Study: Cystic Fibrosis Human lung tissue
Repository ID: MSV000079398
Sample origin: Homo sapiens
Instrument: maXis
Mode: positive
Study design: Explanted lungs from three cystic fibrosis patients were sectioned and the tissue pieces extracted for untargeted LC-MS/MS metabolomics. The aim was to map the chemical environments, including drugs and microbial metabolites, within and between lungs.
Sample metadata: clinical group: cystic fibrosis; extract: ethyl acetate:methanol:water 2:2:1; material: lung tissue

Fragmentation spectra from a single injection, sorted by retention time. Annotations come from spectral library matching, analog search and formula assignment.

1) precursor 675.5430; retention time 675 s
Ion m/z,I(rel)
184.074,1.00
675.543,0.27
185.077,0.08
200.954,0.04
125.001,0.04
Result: Fragments are those of a sphingomyelin. Mass fits SM 32:1;O2, C37H75N2O6P, as [M+H]+.

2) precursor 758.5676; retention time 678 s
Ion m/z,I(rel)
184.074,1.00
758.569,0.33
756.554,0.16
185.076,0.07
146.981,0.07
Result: [M+H]+ of PC 34:2, C42H80NO8P. Confidence 0.94.

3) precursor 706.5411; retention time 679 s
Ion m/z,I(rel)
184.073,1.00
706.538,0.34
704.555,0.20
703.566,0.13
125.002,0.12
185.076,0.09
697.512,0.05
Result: Level 3: PC 30:0 | C38H76NO8P | [M+H]+.

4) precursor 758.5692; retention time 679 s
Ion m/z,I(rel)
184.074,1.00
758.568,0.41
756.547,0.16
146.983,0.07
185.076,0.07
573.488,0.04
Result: [M+H]+ of PC 34:2, C42H80NO8P. Confidence 0.94.
Peak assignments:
- m/z 758.568 C42H81NO8P+ precursor
- m/z 573.488 C37H65O4+

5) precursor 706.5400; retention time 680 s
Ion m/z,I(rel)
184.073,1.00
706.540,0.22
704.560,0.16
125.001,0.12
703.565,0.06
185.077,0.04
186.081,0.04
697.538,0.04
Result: Lipid: PC 30:0 (C38H76NO8P, [M+H]+).

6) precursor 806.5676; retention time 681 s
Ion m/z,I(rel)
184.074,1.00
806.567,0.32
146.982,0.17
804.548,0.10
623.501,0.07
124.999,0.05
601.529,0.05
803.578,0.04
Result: C46H81NO8P+; most likely C46H80NO8P as [M+H]+. No structure assigned. Likely class: Glycerophospholipids. Confidence 0.90.

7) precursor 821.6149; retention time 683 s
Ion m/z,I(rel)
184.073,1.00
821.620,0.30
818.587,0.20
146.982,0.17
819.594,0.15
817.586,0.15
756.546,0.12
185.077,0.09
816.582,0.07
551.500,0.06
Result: Unknown.

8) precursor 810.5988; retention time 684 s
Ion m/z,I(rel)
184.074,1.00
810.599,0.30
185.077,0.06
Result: PC 38:4, C46H84NO8P, [M+H]+; phosphatidylcholine by its class-specific fragments.

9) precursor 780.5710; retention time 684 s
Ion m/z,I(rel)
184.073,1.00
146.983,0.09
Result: No confident match or formula.

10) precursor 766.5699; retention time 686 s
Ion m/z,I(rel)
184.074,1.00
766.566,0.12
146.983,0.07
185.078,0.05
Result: Composition C44H81NO7P+; not identified further. Likely class: Glycerophospholipids. Confidence 1.00.

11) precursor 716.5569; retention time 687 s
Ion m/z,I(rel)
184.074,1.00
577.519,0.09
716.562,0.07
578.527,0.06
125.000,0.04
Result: [M+H]+ of PC O-32:2, C40H78NO7P (rule-based lipid annotation). Sum composition; the individual chains are not resolved.
Peak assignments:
- m/z 716.562 C40H79NO7P+ precursor
- m/z 578.527 C33H73NO4P+
- m/z 577.519 C37H69O4+

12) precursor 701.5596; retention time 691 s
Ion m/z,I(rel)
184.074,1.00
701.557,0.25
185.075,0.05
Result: [M+H]+ of SM 34:2;O2, C39H77N2O6P (rule-based lipid annotation). Sum composition; the individual chains are not resolved.

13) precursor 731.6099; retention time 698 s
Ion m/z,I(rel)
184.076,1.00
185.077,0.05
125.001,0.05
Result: Composition C41H84N2O6P+; not identified further. Likely class: Sphingolipids. Confidence 1.00.

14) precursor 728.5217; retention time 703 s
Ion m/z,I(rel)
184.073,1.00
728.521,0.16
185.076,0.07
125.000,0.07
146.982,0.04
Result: C40H75NO8P+; most likely C40H74NO8P as [M+H]+. No structure assigned. Likely class: Glycerophospholipids. Confidence 0.92.

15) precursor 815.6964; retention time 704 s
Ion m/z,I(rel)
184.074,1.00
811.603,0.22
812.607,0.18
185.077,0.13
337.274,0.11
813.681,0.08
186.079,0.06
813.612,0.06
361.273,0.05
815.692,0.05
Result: Lipid: SM 42:1;O2 (C47H95N2O6P, [M+H]+). Sum composition; the individual chains are not resolved.

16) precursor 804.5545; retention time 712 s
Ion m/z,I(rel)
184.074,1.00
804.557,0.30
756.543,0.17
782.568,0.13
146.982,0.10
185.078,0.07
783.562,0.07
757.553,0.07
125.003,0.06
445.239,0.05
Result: C46H79NO8P+; most likely C46H78NO8P as [M+H]+. No structure assigned. Likely class: Glycerophospholipids. Confidence 1.00.

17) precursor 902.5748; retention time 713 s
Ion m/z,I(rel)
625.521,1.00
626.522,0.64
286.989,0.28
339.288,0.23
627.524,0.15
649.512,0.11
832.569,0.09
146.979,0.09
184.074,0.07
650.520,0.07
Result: C47H85NO13P+; most likely C47H81O13P as [M+NH4]+. No structure assigned. Likely class: Glycerophospholipids. Confidence 0.95.
Peak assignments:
- m/z 832.569 C44H83NO11P+ (loss of C3H2O2)
- m/z 650.520 C35H72NO9+
- m/z 339.288 C21H39O3+

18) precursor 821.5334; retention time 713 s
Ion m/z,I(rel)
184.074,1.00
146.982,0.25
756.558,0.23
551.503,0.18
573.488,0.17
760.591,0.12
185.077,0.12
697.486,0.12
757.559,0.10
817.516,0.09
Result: No confident match or formula.

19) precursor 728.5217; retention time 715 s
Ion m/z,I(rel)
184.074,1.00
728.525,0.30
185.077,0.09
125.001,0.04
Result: C40H75NO8P+; most likely C40H74NO8P as [M+H]+. No structure assigned. Likely class: Glycerophospholipids. Confidence 0.97.

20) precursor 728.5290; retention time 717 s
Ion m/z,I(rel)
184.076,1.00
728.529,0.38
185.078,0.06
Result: C40H75NO8P+; most likely C40H74NO8P as [M+H]+. No structure assigned. Likely class: Glycerophospholipids. Confidence 0.91.

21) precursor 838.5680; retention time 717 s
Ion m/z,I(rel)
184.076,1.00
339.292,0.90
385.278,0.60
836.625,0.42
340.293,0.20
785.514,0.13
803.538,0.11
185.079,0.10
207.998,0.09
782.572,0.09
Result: Composition C46H81NO10P+; not identified further. Likely class: Glycerophospholipids. Confidence 0.95.
Peak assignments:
- m/z 785.514 C46H74O8P+ (loss of 2 H2O + NH3)

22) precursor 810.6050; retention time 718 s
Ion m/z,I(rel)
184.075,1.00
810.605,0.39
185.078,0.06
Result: C46H85NO8P+; most likely C46H84NO8P as [M+H]+. No structure assigned. Likely class: Glycerophospholipids. Confidence 0.97.

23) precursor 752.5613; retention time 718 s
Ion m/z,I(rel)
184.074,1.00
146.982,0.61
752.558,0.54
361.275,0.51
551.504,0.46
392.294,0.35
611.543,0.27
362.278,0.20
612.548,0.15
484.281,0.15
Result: Composition C43H79NO7P+; not identified further. Likely class: Glycerophospholipids. Confidence 0.93.
Peak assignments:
- m/z 752.558 C43H79NO7P+ precursor
- m/z 612.548 C37H75NO3P+
- m/z 611.543 C41H71O3+
- m/z 551.504 C35H67O4+
- m/z 484.281 C25H43NO6P+
- m/z 361.275 C23H37O3+

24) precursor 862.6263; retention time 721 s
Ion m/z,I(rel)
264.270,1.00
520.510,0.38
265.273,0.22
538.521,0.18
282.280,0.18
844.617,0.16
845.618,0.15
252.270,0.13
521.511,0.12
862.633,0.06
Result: [M+H]+ of Hex2Cer 18:1;O2/16:0, C46H87NO13; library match, given at the level the spectrum supports. (dihexosylceramide).
Peak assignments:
- m/z 862.633 C46H88NO13+ precursor
- m/z 844.617 C46H86NO12+ (loss of H2O)
- m/z 538.521 C34H68NO3+
- m/z 520.510 C34H66NO2+
- m/z 282.280 C18H36NO+
- m/z 264.270 C18H34N+
- m/z 252.270 C17H34N+

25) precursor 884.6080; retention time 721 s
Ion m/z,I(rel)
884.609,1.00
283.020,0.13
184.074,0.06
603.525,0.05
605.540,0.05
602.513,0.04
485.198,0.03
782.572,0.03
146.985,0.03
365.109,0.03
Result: No annotation.

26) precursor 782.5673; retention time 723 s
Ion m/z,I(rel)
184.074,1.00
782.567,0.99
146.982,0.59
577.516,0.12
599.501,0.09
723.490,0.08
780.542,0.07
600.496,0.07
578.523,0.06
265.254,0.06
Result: Composition C42H82NNaO8P+; not identified further. Likely class: Glycerophospholipids. Confidence 0.97.
Peak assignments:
- m/z 782.567 C42H82NNaO8P+ precursor
- m/z 723.490 C39H73NaO8P+ (loss of C3H9N)
- m/z 600.496 C36H67NNaO4+
- m/z 265.254 C18H33O+

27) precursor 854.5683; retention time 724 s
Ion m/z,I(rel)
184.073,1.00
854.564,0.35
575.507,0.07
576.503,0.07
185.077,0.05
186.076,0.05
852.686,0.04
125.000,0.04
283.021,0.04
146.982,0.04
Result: [M+H]+ of PC 42:10, C50H80NO8P. Confidence 0.94.
Peak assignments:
- m/z 854.564 C50H81NO8P+ precursor
- m/z 575.507 C37H67O4+

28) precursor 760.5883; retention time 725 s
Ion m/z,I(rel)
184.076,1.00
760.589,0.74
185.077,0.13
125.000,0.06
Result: C42H83NO8P+; most likely C42H82NO8P as [M+H]+. No structure assigned. Likely class: Glycerophospholipids. Confidence 0.98.

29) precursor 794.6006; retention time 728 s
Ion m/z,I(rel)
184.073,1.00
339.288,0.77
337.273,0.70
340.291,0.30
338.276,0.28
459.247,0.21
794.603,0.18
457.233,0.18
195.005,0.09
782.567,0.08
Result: C46H85NO7P+; most likely C46H84NO7P as [M+H]+. No structure assigned. Likely class: Glycerophospholipids. Confidence 0.92.
Peak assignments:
- m/z 794.603 C46H85NO7P+ precursor
- m/z 459.247 C23H40O7P+
- m/z 457.233 C23H38O7P+
- m/z 339.288 C21H39O3+
- m/z 337.273 C21H37O3+
- m/z 195.005 C5H8O6P+

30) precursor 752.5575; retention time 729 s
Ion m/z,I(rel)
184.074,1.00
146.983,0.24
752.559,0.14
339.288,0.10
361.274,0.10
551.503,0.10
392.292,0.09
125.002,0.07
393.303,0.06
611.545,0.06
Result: Composition C43H79NO7P+; not identified further. Likely class: Glycerophospholipids. Confidence 0.93.
Peak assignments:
- m/z 752.559 C43H79NO7P+ precursor
- m/z 611.545 C41H71O3+
- m/z 551.503 C35H67O4+
- m/z 361.274 C23H37O3+
- m/z 339.288 C21H39O3+

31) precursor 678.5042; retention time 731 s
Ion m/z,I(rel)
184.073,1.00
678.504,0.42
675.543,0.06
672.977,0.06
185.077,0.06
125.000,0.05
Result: Lipid: PC 28:0 (C36H72NO8P, [M+H]+).

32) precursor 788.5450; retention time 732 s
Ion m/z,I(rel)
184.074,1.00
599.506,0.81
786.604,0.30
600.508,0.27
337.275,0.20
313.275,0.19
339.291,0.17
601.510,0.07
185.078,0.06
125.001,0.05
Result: Ion formula probably C42H79NO10P+. Likely class: Glycerophospholipids. Confidence 0.84.
Peak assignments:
- m/z 599.506 C39H67O4+
- m/z 339.291 C21H39O3+
- m/z 337.275 C21H37O3+
- m/z 313.275 C19H37O3+

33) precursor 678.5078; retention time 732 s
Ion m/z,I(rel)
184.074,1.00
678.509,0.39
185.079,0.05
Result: Fragments are those of a phosphatidylcholine. Mass fits PC 28:0, C36H72NO8P, as [M+H]+.

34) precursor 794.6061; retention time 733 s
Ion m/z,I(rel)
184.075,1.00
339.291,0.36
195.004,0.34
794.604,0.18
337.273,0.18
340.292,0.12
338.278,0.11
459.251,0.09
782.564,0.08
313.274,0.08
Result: C46H85NO7P+; most likely C46H84NO7P as [M+H]+. No structure assigned. Likely class: Glycerophospholipids. Confidence 0.91.
Peak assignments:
- m/z 794.604 C46H85NO7P+ precursor
- m/z 459.251 C23H40O7P+
- m/z 339.291 C21H39O3+
- m/z 337.273 C21H37O3+
- m/z 313.274 C19H37O3+
- m/z 195.004 C5H8O6P+

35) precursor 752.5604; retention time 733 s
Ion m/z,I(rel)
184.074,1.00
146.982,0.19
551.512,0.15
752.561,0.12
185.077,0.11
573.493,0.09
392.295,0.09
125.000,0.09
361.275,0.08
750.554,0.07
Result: Composition C43H79NO7P+; not identified further. Likely class: Glycerophospholipids. Confidence 0.93.
Peak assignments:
- m/z 573.493 C37H65O4+
- m/z 361.275 C23H37O3+

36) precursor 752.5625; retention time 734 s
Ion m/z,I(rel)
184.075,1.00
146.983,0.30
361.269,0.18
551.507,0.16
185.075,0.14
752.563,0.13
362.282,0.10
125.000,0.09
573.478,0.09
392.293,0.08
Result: Composition C43H79NO7P+; not identified further. Likely class: Glycerophospholipids. Confidence 0.93.

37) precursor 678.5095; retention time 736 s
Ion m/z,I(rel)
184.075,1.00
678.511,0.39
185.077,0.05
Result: C36H73NO8P+; most likely C36H72NO8P as [M+H]+. No structure assigned. Likely class: Glycerophospholipids. Confidence 1.00.

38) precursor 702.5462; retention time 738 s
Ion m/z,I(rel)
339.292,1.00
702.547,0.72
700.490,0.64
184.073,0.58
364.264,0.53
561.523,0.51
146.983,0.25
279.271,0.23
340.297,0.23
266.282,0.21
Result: Composition C39H77NO7P+; not identified further. Likely class: Glycerophospholipids. Confidence 0.93.
Peak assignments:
- m/z 702.547 C39H77NO7P+ precursor
- m/z 561.523 C37H69O3+
- m/z 339.292 C21H39O3+
- m/z 279.271 C19H35O+
- m/z 266.282 C18H36N+
